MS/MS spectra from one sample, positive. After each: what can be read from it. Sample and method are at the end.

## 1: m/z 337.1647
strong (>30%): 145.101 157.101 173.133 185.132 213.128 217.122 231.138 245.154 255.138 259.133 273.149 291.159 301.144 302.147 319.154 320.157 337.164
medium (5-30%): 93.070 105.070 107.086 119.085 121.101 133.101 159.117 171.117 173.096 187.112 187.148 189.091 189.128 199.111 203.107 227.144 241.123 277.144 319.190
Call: Ion C18H25O6+, likely [M+H]+ of C18H24O6; structure open. Eluted at 424 s.
Annotated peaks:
m/z 93.070 C7H9+
m/z 105.070 C8H9+
m/z 107.086 C8H11+
m/z 119.085 C9H11+
m/z 121.101 C9H13+
m/z 133.101 C10H13+
m/z 145.101 C11H13+
m/z 157.101 C12H13+
m/z 159.117 C12H15+
m/z 171.117 C13H15+
m/z 173.096 C12H13O+
m/z 173.133 C13H17+
m/z 185.132 C14H17+
m/z 187.112 C13H15O+
m/z 187.148 C14H19+
m/z 189.091 C12H13O2+
m/z 189.128 C13H17O+
m/z 199.111 C14H15O+
m/z 203.107 C13H15O2+
m/z 213.128 C15H17O+
m/z 217.122 C14H17O2+
m/z 227.144 C16H19O+
m/z 231.138 C15H19O2+
m/z 241.123 C16H17O2+ (loss of C2H8O4)
m/z 245.154 C16H21O2+ (loss of C2H4O4)
m/z 255.138 C17H19O2+ (loss of CH6O4)
m/z 259.133 C16H19O3+ (loss of C2H6O3)
m/z 273.149 C17H21O3+ (loss of CH2O2 + H2O)
m/z 277.144 C16H21O4+ (loss of C2H4O2)
m/z 291.159 C17H23O4+ (loss of CH2O2)
m/z 301.144 C18H21O4+ (loss of 2 H2O)
m/z 319.154 C18H23O5+ (loss of H2O)
m/z 337.164 C18H25O6+ (precursor)

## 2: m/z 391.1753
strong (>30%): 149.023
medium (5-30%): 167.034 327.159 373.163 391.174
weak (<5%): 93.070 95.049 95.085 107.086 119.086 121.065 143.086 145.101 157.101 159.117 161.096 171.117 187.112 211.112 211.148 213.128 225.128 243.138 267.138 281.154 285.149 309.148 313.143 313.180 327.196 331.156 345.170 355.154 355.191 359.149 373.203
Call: Ion C21H27O7+, likely [M+H]+ of C21H26O7; structure open. Eluted at 427 s.
Annotated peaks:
m/z 149.023 C8H5O3+
m/z 167.034 C8H7O4+
m/z 327.159 C20H23O4+ (loss of CH2O2 + H2O)
m/z 391.174 C21H27O7+ (precursor)

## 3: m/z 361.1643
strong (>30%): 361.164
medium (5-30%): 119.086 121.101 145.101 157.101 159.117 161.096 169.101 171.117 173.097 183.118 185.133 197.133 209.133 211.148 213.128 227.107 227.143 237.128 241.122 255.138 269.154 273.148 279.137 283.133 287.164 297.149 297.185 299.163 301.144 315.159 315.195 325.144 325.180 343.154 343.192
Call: The ion is C20H25O6+. Eluted at 434 s.
Annotated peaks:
m/z 119.086 C9H11+
m/z 121.101 C9H13+
m/z 145.101 C11H13+
m/z 157.101 C12H13+
m/z 159.117 C12H15+
m/z 161.096 C11H13O+
m/z 169.101 C13H13+
m/z 171.117 C13H15+
m/z 173.097 C12H13O+
m/z 183.118 C14H15+
m/z 185.133 C14H17+
m/z 197.133 C15H17+
m/z 209.133 C16H17+
m/z 211.148 C16H19+
m/z 213.128 C15H17O+
m/z 227.107 C15H15O2+
m/z 227.143 C16H19O+
m/z 237.128 C17H17O+
m/z 241.122 C16H17O2+
m/z 255.138 C17H19O2+
m/z 269.154 C18H21O2+ (loss of C2H4O4)
m/z 273.148 C17H21O3+ (loss of C3H4O3)
m/z 279.137 C19H19O2+ (loss of CH6O4)
m/z 283.133 C18H19O3+ (loss of C2H6O3)
m/z 287.164 C18H23O3+ (loss of C2H2O3)
m/z 297.149 C19H21O3+ (loss of CH2O2 + H2O)
m/z 299.163 C19H23O3+ (loss of CH2O3)
m/z 301.144 C18H21O4+ (loss of C2H4O2)
m/z 315.159 C19H23O4+ (loss of CH2O2)
m/z 325.144 C20H21O4+ (loss of 2 H2O)
m/z 343.154 C20H23O5+ (loss of H2O)
m/z 361.164 C20H25O6+ (precursor)

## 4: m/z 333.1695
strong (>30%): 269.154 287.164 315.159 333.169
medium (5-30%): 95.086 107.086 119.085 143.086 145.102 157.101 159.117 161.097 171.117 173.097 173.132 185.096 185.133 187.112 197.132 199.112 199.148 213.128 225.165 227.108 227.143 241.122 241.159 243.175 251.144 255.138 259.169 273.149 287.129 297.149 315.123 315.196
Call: The ion is C19H25O5+. Eluted at 427 s.
Annotated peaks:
m/z 95.086 C7H11+
m/z 107.086 C8H11+
m/z 119.085 C9H11+
m/z 143.086 C11H11+
m/z 145.102 C11H13+
m/z 157.101 C12H13+
m/z 159.117 C12H15+
m/z 161.097 C11H13O+
m/z 171.117 C13H15+
m/z 173.097 C12H13O+
m/z 173.132 C13H17+
m/z 185.096 C13H13O+
m/z 185.133 C14H17+
m/z 187.112 C13H15O+
m/z 197.132 C15H17+
m/z 199.112 C14H15O+
m/z 199.148 C15H19+
m/z 213.128 C15H17O+
m/z 225.165 C17H21+
m/z 227.143 C16H19O+
m/z 241.122 C16H17O2+ (loss of C3H8O3)
m/z 241.159 C17H21O+ (loss of C2H4O4)
m/z 243.175 C17H23O+ (loss of C2H2O4)
m/z 251.144 C18H19O+ (loss of CH6O4)
m/z 255.138 C17H19O2+ (loss of C2H6O3)
m/z 259.169 C17H23O2+ (loss of C2H2O3)
m/z 269.154 C18H21O2+ (loss of CH2O2 + H2O)
m/z 273.149 C17H21O3+ (loss of C2H4O2)
m/z 287.129 C17H19O4+ (loss of C2H6O)
m/z 287.164 C18H23O3+ (loss of CH2O2)
m/z 297.149 C19H21O3+ (loss of 2 H2O)
m/z 315.159 C19H23O4+ (loss of H2O)
m/z 333.169 C19H25O5+ (precursor)

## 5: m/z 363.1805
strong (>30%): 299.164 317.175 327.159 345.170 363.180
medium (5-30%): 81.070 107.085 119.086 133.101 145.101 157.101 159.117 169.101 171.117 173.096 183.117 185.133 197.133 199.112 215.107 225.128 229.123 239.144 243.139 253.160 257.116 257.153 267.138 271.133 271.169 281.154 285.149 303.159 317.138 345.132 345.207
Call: Ion C20H27O6+, likely [M+H]+ of C20H26O6; structure open. Eluted at 426 s.
Annotated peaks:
m/z 81.070 C6H9+
m/z 107.085 C8H11+
m/z 119.086 C9H11+
m/z 133.101 C10H13+
m/z 145.101 C11H13+
m/z 157.101 C12H13+
m/z 159.117 C12H15+
m/z 169.101 C13H13+
m/z 171.117 C13H15+
m/z 173.096 C12H13O+
m/z 183.117 C14H15+
m/z 185.133 C14H17+
m/z 197.133 C15H17+
m/z 199.112 C14H15O+
m/z 215.107 C14H15O2+
m/z 225.128 C16H17O+
m/z 229.123 C15H17O2+
m/z 239.144 C17H19O+
m/z 253.160 C18H21O+
m/z 257.153 C17H21O2+
m/z 267.138 C18H19O2+ (loss of C2H8O4)
m/z 271.133 C17H19O3+ (loss of C3H8O3)
m/z 271.169 C18H23O2+ (loss of C2H4O4)
m/z 281.154 C19H21O2+ (loss of CH6O4)
m/z 285.149 C18H21O3+ (loss of C2H6O3)
m/z 299.164 C19H23O3+ (loss of CH2O2 + H2O)
m/z 303.159 C18H23O4+ (loss of C2H4O2)
m/z 317.138 C18H21O5+ (loss of C2H6O)
m/z 317.175 C19H25O4+ (loss of CH2O2)
m/z 327.159 C20H23O4+ (loss of 2 H2O)
m/z 345.170 C20H25O5+ (loss of H2O)
m/z 363.180 C20H27O6+ (precursor)

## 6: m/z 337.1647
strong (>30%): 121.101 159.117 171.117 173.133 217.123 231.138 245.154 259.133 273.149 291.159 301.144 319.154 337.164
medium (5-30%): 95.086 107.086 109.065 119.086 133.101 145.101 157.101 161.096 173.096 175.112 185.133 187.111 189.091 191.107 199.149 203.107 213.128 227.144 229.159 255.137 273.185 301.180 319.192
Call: Ion C18H25O6+, likely [M+H]+ of C18H24O6; structure open. Eluted at 437 s.
Annotated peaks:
m/z 95.086 C7H11+
m/z 107.086 C8H11+
m/z 109.065 C7H9O+
m/z 119.086 C9H11+
m/z 121.101 C9H13+
m/z 133.101 C10H13+
m/z 145.101 C11H13+
m/z 157.101 C12H13+
m/z 159.117 C12H15+
m/z 161.096 C11H13O+
m/z 171.117 C13H15+
m/z 173.096 C12H13O+
m/z 173.133 C13H17+
m/z 175.112 C12H15O+
m/z 185.133 C14H17+
m/z 187.111 C13H15O+
m/z 189.091 C12H13O2+
m/z 191.107 C12H15O2+
m/z 199.149 C15H19+
m/z 203.107 C13H15O2+
m/z 213.128 C15H17O+
m/z 217.123 C14H17O2+
m/z 229.159 C16H21O+
m/z 231.138 C15H19O2+
m/z 245.154 C16H21O2+ (loss of C2H4O4)
m/z 259.133 C16H19O3+ (loss of C2H6O3)
m/z 273.149 C17H21O3+ (loss of CH2O2 + H2O)
m/z 291.159 C17H23O4+ (loss of CH2O2)
m/z 301.144 C18H21O4+ (loss of 2 H2O)
m/z 319.154 C18H23O5+ (loss of H2O)
m/z 337.164 C18H25O6+ (precursor)

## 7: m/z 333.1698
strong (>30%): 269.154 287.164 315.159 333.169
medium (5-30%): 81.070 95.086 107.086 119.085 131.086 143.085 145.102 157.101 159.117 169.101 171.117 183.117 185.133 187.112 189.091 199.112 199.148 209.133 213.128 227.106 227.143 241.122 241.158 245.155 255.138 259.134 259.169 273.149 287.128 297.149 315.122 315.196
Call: The ion is C19H25O5+. Eluted at 433 s.
Annotated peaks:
m/z 81.070 C6H9+
m/z 95.086 C7H11+
m/z 107.086 C8H11+
m/z 119.085 C9H11+
m/z 131.086 C10H11+
m/z 143.085 C11H11+
m/z 145.102 C11H13+
m/z 157.101 C12H13+
m/z 159.117 C12H15+
m/z 169.101 C13H13+
m/z 171.117 C13H15+
m/z 183.117 C14H15+
m/z 185.133 C14H17+
m/z 187.112 C13H15O+
m/z 189.091 C12H13O2+
m/z 199.112 C14H15O+
m/z 199.148 C15H19+
m/z 209.133 C16H17+
m/z 213.128 C15H17O+
m/z 227.106 C15H15O2+
m/z 227.143 C16H19O+
m/z 241.122 C16H17O2+ (loss of C3H8O3)
m/z 241.158 C17H21O+ (loss of C2H4O4)
m/z 245.155 C16H21O2+ (loss of C3H4O3)
m/z 255.138 C17H19O2+ (loss of C2H6O3)
m/z 259.169 C17H23O2+ (loss of C2H2O3)
m/z 269.154 C18H21O2+ (loss of CH2O2 + H2O)
m/z 273.149 C17H21O3+ (loss of C2H4O2)
m/z 287.128 C17H19O4+ (loss of C2H6O)
m/z 287.164 C18H23O3+ (loss of CH2O2)
m/z 297.149 C19H21O3+ (loss of 2 H2O)
m/z 315.159 C19H23O4+ (loss of H2O)
m/z 333.169 C19H25O5+ (precursor)

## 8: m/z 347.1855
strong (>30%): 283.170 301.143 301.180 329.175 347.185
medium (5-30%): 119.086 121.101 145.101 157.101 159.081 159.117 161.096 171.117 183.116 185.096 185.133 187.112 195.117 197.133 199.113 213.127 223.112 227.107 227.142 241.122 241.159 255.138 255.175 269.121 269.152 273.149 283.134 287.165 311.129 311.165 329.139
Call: The ion is C20H27O5+. Eluted at 424 s.
Annotated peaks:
m/z 119.086 C9H11+
m/z 121.101 C9H13+
m/z 145.101 C11H13+
m/z 157.101 C12H13+
m/z 159.081 C11H11O+
m/z 159.117 C12H15+
m/z 161.096 C11H13O+
m/z 171.117 C13H15+
m/z 183.116 C14H15+
m/z 185.096 C13H13O+
m/z 185.133 C14H17+
m/z 187.112 C13H15O+
m/z 195.117 C15H15+
m/z 197.133 C15H17+
m/z 199.113 C14H15O+
m/z 213.127 C15H17O+
m/z 227.107 C15H15O2+
m/z 227.142 C16H19O+
m/z 241.122 C16H17O2+
m/z 241.159 C17H21O+
m/z 255.138 C17H19O2+ (loss of C3H8O3)
m/z 255.175 C18H23O+ (loss of C2H4O4)
m/z 273.149 C17H21O3+ (loss of C3H6O2)
m/z 283.134 C18H19O3+ (loss of C2H8O2)
m/z 283.170 C19H23O2+ (loss of CH2O2 + H2O)
m/z 287.165 C18H23O3+ (loss of C2H4O2)
m/z 301.143 C18H21O4+ (loss of C2H6O)
m/z 301.180 C19H25O3+ (loss of CH2O2)
m/z 311.165 C20H23O3+ (loss of 2 H2O)
m/z 329.175 C20H25O4+ (loss of H2O)
m/z 347.185 C20H27O5+ (precursor)

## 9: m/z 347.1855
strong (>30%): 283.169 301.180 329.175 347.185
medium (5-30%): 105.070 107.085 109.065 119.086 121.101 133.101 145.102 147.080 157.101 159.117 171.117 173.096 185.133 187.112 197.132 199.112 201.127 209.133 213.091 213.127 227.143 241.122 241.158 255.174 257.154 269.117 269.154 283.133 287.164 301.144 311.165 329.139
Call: The ion is C20H27O5+. Eluted at 434 s.
Annotated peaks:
m/z 105.070 C8H9+
m/z 107.085 C8H11+
m/z 109.065 C7H9O+
m/z 119.086 C9H11+
m/z 121.101 C9H13+
m/z 133.101 C10H13+
m/z 145.102 C11H13+
m/z 147.080 C10H11O+
m/z 157.101 C12H13+
m/z 159.117 C12H15+
m/z 171.117 C13H15+
m/z 173.096 C12H13O+
m/z 185.133 C14H17+
m/z 187.112 C13H15O+
m/z 197.132 C15H17+
m/z 199.112 C14H15O+
m/z 201.127 C14H17O+
m/z 209.133 C16H17+
m/z 213.091 C14H13O2+
m/z 213.127 C15H17O+
m/z 227.143 C16H19O+
m/z 241.122 C16H17O2+
m/z 241.158 C17H21O+
m/z 255.174 C18H23O+ (loss of C2H4O4)
m/z 257.154 C17H21O2+ (loss of C3H6O3)
m/z 269.117 C17H17O3+ (loss of C3H10O2)
m/z 269.154 C18H21O2+ (loss of C2H6O3)
m/z 283.133 C18H19O3+ (loss of C2H8O2)
m/z 283.169 C19H23O2+ (loss of CH2O2 + H2O)
m/z 287.164 C18H23O3+ (loss of C2H4O2)
m/z 301.144 C18H21O4+ (loss of C2H6O)
m/z 301.180 C19H25O3+ (loss of CH2O2)
m/z 311.165 C20H23O3+ (loss of 2 H2O)
m/z 329.175 C20H25O4+ (loss of H2O)
m/z 347.185 C20H27O5+ (precursor)

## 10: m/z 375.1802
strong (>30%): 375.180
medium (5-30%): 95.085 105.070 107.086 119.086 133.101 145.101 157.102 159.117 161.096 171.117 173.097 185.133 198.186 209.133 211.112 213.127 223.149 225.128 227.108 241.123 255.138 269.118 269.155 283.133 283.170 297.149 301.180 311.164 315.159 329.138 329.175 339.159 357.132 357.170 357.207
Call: The ion is C21H27O6+. Eluted at 425 s.
Annotated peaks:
m/z 95.085 C7H11+
m/z 105.070 C8H9+
m/z 107.086 C8H11+
m/z 119.086 C9H11+
m/z 133.101 C10H13+
m/z 145.101 C11H13+
m/z 157.102 C12H13+
m/z 159.117 C12H15+
m/z 161.096 C11H13O+
m/z 171.117 C13H15+
m/z 173.097 C12H13O+
m/z 185.133 C14H17+
m/z 209.133 C16H17+
m/z 211.112 C15H15O+
m/z 213.127 C15H17O+
m/z 223.149 C17H19+
m/z 225.128 C16H17O+
m/z 227.108 C15H15O2+
m/z 241.123 C16H17O2+
m/z 255.138 C17H19O2+
m/z 269.118 C17H17O3+
m/z 269.155 C18H21O2+
m/z 283.133 C18H19O3+ (loss of C3H8O3)
m/z 283.170 C19H23O2+ (loss of C2H4O4)
m/z 297.149 C19H21O3+ (loss of C2H6O3)
m/z 301.180 C19H25O3+ (loss of C2H2O3)
m/z 311.164 C20H23O3+ (loss of CH2O2 + H2O)
m/z 315.159 C19H23O4+ (loss of C2H4O2)
m/z 329.138 C19H21O5+ (loss of C2H6O)
m/z 329.175 C20H25O4+ (loss of CH2O2)
m/z 339.159 C21H23O4+ (loss of 2 H2O)
m/z 357.170 C21H25O5+ (loss of H2O)
m/z 375.180 C21H27O6+ (precursor)

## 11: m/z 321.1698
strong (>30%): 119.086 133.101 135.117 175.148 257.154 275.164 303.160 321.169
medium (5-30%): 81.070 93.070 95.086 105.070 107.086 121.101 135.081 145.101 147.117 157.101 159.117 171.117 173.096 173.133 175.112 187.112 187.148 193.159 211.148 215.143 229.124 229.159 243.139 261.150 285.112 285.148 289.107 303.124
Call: The ion is C18H25O5+. Eluted at 432 s.
Annotated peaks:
m/z 81.070 C6H9+
m/z 93.070 C7H9+
m/z 95.086 C7H11+
m/z 105.070 C8H9+
m/z 107.086 C8H11+
m/z 119.086 C9H11+
m/z 121.101 C9H13+
m/z 133.101 C10H13+
m/z 135.081 C9H11O+
m/z 135.117 C10H15+
m/z 145.101 C11H13+
m/z 147.117 C11H15+
m/z 157.101 C12H13+
m/z 159.117 C12H15+
m/z 171.117 C13H15+
m/z 173.096 C12H13O+
m/z 173.133 C13H17+
m/z 175.112 C12H15O+
m/z 175.148 C13H19+
m/z 187.112 C13H15O+
m/z 187.148 C14H19+
m/z 193.159 C13H21O+
m/z 211.148 C16H19+
m/z 215.143 C15H19O+
m/z 229.159 C16H21O+ (loss of C2H4O4)
m/z 243.139 C16H19O2+ (loss of C2H6O3)
m/z 257.154 C17H21O2+ (loss of CH2O2 + H2O)
m/z 275.164 C17H23O3+ (loss of CH2O2)
m/z 285.148 C18H21O3+ (loss of 2 H2O)
m/z 303.160 C18H23O4+ (loss of H2O)
m/z 321.169 C18H25O5+ (precursor)

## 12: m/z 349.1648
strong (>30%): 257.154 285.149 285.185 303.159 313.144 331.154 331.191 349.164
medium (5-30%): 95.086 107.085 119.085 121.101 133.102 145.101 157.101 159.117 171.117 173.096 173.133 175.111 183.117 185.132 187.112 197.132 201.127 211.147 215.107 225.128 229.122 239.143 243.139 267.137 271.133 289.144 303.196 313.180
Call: Ion C19H25O6+, likely [M+H]+ of C19H24O6; structure open. Eluted at 426 s.
Annotated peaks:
m/z 95.086 C7H11+
m/z 107.085 C8H11+
m/z 119.085 C9H11+
m/z 121.101 C9H13+
m/z 133.102 C10H13+
m/z 145.101 C11H13+
m/z 157.101 C12H13+
m/z 159.117 C12H15+
m/z 171.117 C13H15+
m/z 173.096 C12H13O+
m/z 173.133 C13H17+
m/z 175.111 C12H15O+
m/z 183.117 C14H15+
m/z 185.132 C14H17+
m/z 187.112 C13H15O+
m/z 197.132 C15H17+
m/z 201.127 C14H17O+
m/z 215.107 C14H15O2+
m/z 225.128 C16H17O+
m/z 229.122 C15H17O2+
m/z 239.143 C17H19O+
m/z 243.139 C16H19O2+
m/z 257.154 C17H21O2+ (loss of C2H4O4)
m/z 267.137 C18H19O2+ (loss of CH6O4)
m/z 271.133 C17H19O3+ (loss of C2H6O3)
m/z 285.149 C18H21O3+ (loss of CH2O2 + H2O)
m/z 289.144 C17H21O4+ (loss of C2H4O2)
m/z 303.159 C18H23O4+ (loss of CH2O2)
m/z 313.144 C19H21O4+ (loss of 2 H2O)
m/z 331.154 C19H23O5+ (loss of H2O)
m/z 349.164 C19H25O6+ (precursor)

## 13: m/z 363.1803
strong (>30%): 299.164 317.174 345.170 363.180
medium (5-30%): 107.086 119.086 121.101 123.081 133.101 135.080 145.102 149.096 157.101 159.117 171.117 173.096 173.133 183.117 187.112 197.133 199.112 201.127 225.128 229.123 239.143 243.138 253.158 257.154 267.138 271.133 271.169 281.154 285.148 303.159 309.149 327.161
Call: Ion C20H27O6+, likely [M+H]+ of C20H26O6; structure open. Eluted at 432 s.
Annotated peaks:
m/z 107.086 C8H11+
m/z 119.086 C9H11+
m/z 121.101 C9H13+
m/z 123.081 C8H11O+
m/z 133.101 C10H13+
m/z 135.080 C9H11O+
m/z 145.102 C11H13+
m/z 149.096 C10H13O+
m/z 157.101 C12H13+
m/z 159.117 C12H15+
m/z 171.117 C13H15+
m/z 173.096 C12H13O+
m/z 173.133 C13H17+
m/z 183.117 C14H15+
m/z 187.112 C13H15O+
m/z 197.133 C15H17+
m/z 199.112 C14H15O+
m/z 201.127 C14H17O+
m/z 225.128 C16H17O+
m/z 229.123 C15H17O2+
m/z 239.143 C17H19O+
m/z 243.138 C16H19O2+
m/z 253.158 C18H21O+
m/z 257.154 C17H21O2+
m/z 267.138 C18H19O2+ (loss of C2H8O4)
m/z 271.133 C17H19O3+ (loss of C3H8O3)
m/z 271.169 C18H23O2+ (loss of C2H4O4)
m/z 281.154 C19H21O2+ (loss of CH6O4)
m/z 285.148 C18H21O3+ (loss of C2H6O3)
m/z 299.164 C19H23O3+ (loss of CH2O2 + H2O)
m/z 303.159 C18H23O4+ (loss of C2H4O2)
m/z 309.149 C20H21O3+ (loss of 3 H2O)
m/z 317.174 C19H25O4+ (loss of CH2O2)
m/z 345.170 C20H25O5+ (loss of H2O)
m/z 363.180 C20H27O6+ (precursor)

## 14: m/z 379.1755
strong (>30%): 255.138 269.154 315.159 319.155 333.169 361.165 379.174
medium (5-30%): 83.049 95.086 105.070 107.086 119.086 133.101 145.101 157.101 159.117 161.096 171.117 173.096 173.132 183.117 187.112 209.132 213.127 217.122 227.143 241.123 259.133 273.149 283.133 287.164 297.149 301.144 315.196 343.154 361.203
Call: Ion C20H27O7+, likely [M+H]+ of C20H26O7; structure open. Eluted at 426 s.
Annotated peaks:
m/z 83.049 C5H7O+
m/z 95.086 C7H11+
m/z 105.070 C8H9+
m/z 107.086 C8H11+
m/z 119.086 C9H11+
m/z 133.101 C10H13+
m/z 145.101 C11H13+
m/z 157.101 C12H13+
m/z 159.117 C12H15+
m/z 161.096 C11H13O+
m/z 171.117 C13H15+
m/z 173.096 C12H13O+
m/z 173.132 C13H17+
m/z 183.117 C14H15+
m/z 187.112 C13H15O+
m/z 209.132 C16H17+
m/z 213.127 C15H17O+
m/z 217.122 C14H17O2+
m/z 227.143 C16H19O+
m/z 241.123 C16H17O2+
m/z 255.138 C17H19O2+
m/z 259.133 C16H19O3+
m/z 269.154 C18H21O2+
m/z 273.149 C17H21O3+
m/z 283.133 C18H19O3+ (loss of C2H8O4)
m/z 287.164 C18H23O3+ (loss of C2H4O4)
m/z 297.149 C19H21O3+ (loss of CH6O4)
m/z 301.144 C18H21O4+ (loss of C2H6O3)
m/z 315.159 C19H23O4+ (loss of CH2O2 + H2O)
m/z 319.155 C18H23O5+ (loss of C2H4O2)
m/z 333.169 C19H25O5+ (loss of CH2O2)
m/z 343.154 C20H23O5+ (loss of 2 H2O)
m/z 361.165 C20H25O6+ (loss of H2O)
m/z 379.174 C20H27O7+ (precursor)

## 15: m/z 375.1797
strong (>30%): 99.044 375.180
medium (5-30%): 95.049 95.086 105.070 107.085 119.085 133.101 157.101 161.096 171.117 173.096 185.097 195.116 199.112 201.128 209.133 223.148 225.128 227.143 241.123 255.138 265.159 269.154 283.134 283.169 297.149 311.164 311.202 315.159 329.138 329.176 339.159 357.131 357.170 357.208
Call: The ion is C21H27O6+. Eluted at 438 s.
Annotated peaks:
m/z 95.049 C6H7O+
m/z 95.086 C7H11+
m/z 99.044 C5H7O2+
m/z 105.070 C8H9+
m/z 107.085 C8H11+
m/z 119.085 C9H11+
m/z 133.101 C10H13+
m/z 157.101 C12H13+
m/z 161.096 C11H13O+
m/z 171.117 C13H15+
m/z 173.096 C12H13O+
m/z 185.097 C13H13O+
m/z 195.116 C15H15+
m/z 199.112 C14H15O+
m/z 201.128 C14H17O+
m/z 209.133 C16H17+
m/z 223.148 C17H19+
m/z 225.128 C16H17O+
m/z 227.143 C16H19O+
m/z 241.123 C16H17O2+
m/z 255.138 C17H19O2+
m/z 265.159 C19H21O+
m/z 269.154 C18H21O2+
m/z 283.169 C19H23O2+ (loss of C2H4O4)
m/z 297.149 C19H21O3+ (loss of C2H6O3)
m/z 311.164 C20H23O3+ (loss of CH2O2 + H2O)
m/z 315.159 C19H23O4+ (loss of C2H4O2)
m/z 329.138 C19H21O5+ (loss of C2H6O)
m/z 329.176 C20H25O4+ (loss of CH2O2)
m/z 339.159 C21H23O4+ (loss of 2 H2O)
m/z 357.170 C21H25O5+ (loss of H2O)
m/z 375.180 C21H27O6+ (precursor)

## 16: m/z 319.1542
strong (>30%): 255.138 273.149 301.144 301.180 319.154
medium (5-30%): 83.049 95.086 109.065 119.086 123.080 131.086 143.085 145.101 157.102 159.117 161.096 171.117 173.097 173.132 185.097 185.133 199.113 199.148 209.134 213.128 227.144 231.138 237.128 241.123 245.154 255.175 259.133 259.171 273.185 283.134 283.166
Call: The ion is C18H23O5+. Eluted at 425 s.
Annotated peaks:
m/z 83.049 C5H7O+
m/z 95.086 C7H11+
m/z 109.065 C7H9O+
m/z 119.086 C9H11+
m/z 123.080 C8H11O+
m/z 131.086 C10H11+
m/z 143.085 C11H11+
m/z 145.101 C11H13+
m/z 157.102 C12H13+
m/z 159.117 C12H15+
m/z 161.096 C11H13O+
m/z 171.117 C13H15+
m/z 173.097 C12H13O+
m/z 173.132 C13H17+
m/z 185.097 C13H13O+
m/z 185.133 C14H17+
m/z 199.113 C14H15O+
m/z 199.148 C15H19+
m/z 213.128 C15H17O+
m/z 227.144 C16H19O+ (loss of C2H4O4)
m/z 231.138 C15H19O2+ (loss of C3H4O3)
m/z 237.128 C17H17O+ (loss of CH6O4)
m/z 241.123 C16H17O2+ (loss of C2H6O3)
m/z 245.154 C16H21O2+ (loss of C2H2O3)
m/z 255.138 C17H19O2+ (loss of CH2O2 + H2O)
m/z 259.133 C16H19O3+ (loss of C2H4O2)
m/z 273.149 C17H21O3+ (loss of CH2O2)
m/z 283.134 C18H19O3+ (loss of 2 H2O)
m/z 301.144 C18H21O4+ (loss of H2O)
m/z 319.154 C18H23O5+ (precursor)

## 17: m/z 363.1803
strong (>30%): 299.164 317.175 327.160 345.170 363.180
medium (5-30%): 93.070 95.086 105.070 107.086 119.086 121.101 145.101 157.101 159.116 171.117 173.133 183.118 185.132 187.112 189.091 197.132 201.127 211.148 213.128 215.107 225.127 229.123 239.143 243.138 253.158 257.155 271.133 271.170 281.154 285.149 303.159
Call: Ion C20H27O6+, likely [M+H]+ of C20H26O6; structure open. Eluted at 438 s.
Annotated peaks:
m/z 93.070 C7H9+
m/z 95.086 C7H11+
m/z 105.070 C8H9+
m/z 107.086 C8H11+
m/z 119.086 C9H11+
m/z 121.101 C9H13+
m/z 145.101 C11H13+
m/z 157.101 C12H13+
m/z 159.116 C12H15+
m/z 171.117 C13H15+
m/z 173.133 C13H17+
m/z 183.118 C14H15+
m/z 185.132 C14H17+
m/z 187.112 C13H15O+
m/z 189.091 C12H13O2+
m/z 197.132 C15H17+
m/z 201.127 C14H17O+
m/z 211.148 C16H19+
m/z 213.128 C15H17O+
m/z 215.107 C14H15O2+
m/z 225.127 C16H17O+
m/z 229.123 C15H17O2+
m/z 239.143 C17H19O+
m/z 243.138 C16H19O2+
m/z 253.158 C18H21O+
m/z 257.155 C17H21O2+
m/z 271.133 C17H19O3+ (loss of C3H8O3)
m/z 271.170 C18H23O2+ (loss of C2H4O4)
m/z 281.154 C19H21O2+ (loss of CH6O4)
m/z 285.149 C18H21O3+ (loss of C2H6O3)
m/z 299.164 C19H23O3+ (loss of CH2O2 + H2O)
m/z 303.159 C18H23O4+ (loss of C2H4O2)
m/z 317.175 C19H25O4+ (loss of CH2O2)
m/z 327.160 C20H23O4+ (loss of 2 H2O)
m/z 345.170 C20H25O5+ (loss of H2O)
m/z 363.180 C20H27O6+ (precursor)

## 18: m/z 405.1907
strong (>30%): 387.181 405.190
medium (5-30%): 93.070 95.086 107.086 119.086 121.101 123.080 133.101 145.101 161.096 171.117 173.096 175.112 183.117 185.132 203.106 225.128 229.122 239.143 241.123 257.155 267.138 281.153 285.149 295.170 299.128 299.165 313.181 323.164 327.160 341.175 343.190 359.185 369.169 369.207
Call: Ion C22H29O7+, likely [M+H]+ of C22H28O7; structure open. Eluted at 436 s.
Annotated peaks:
m/z 93.070 C7H9+
m/z 95.086 C7H11+
m/z 107.086 C8H11+
m/z 119.086 C9H11+
m/z 121.101 C9H13+
m/z 123.080 C8H11O+
m/z 133.101 C10H13+
m/z 145.101 C11H13+
m/z 161.096 C11H13O+
m/z 171.117 C13H15+
m/z 173.096 C12H13O+
m/z 175.112 C12H15O+
m/z 183.117 C14H15+
m/z 185.132 C14H17+
m/z 203.106 C13H15O2+
m/z 225.128 C16H17O+
m/z 229.122 C15H17O2+
m/z 239.143 C17H19O+
m/z 241.123 C16H17O2+
m/z 257.155 C17H21O2+
m/z 267.138 C18H19O2+
m/z 281.153 C19H21O2+
m/z 285.149 C18H21O3+
m/z 295.170 C20H23O2+
m/z 299.128 C18H19O4+
m/z 299.165 C19H23O3+
m/z 313.181 C20H25O3+ (loss of C2H4O4)
m/z 323.164 C21H23O3+ (loss of CH6O4)
m/z 327.160 C20H23O4+ (loss of C2H6O3)
m/z 341.175 C21H25O4+ (loss of CH2O2 + H2O)
m/z 343.190 C21H27O4+ (loss of CH2O3)
m/z 359.185 C21H27O5+ (loss of CH2O2)
m/z 369.169 C22H25O5+ (loss of 2 H2O)
m/z 387.181 C22H27O6+ (loss of H2O)
m/z 405.190 C22H29O7+ (precursor)

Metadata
Source given for the study: environmental samples
MS platform: Q Exactive
Study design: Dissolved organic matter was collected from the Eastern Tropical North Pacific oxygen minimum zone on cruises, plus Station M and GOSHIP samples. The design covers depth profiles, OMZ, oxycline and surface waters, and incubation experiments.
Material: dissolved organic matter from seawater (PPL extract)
Extract: solid phase extraction (PPL), methanol
Method: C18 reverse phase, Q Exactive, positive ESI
Study: Lab ETNP 2017 and 2018
Accession: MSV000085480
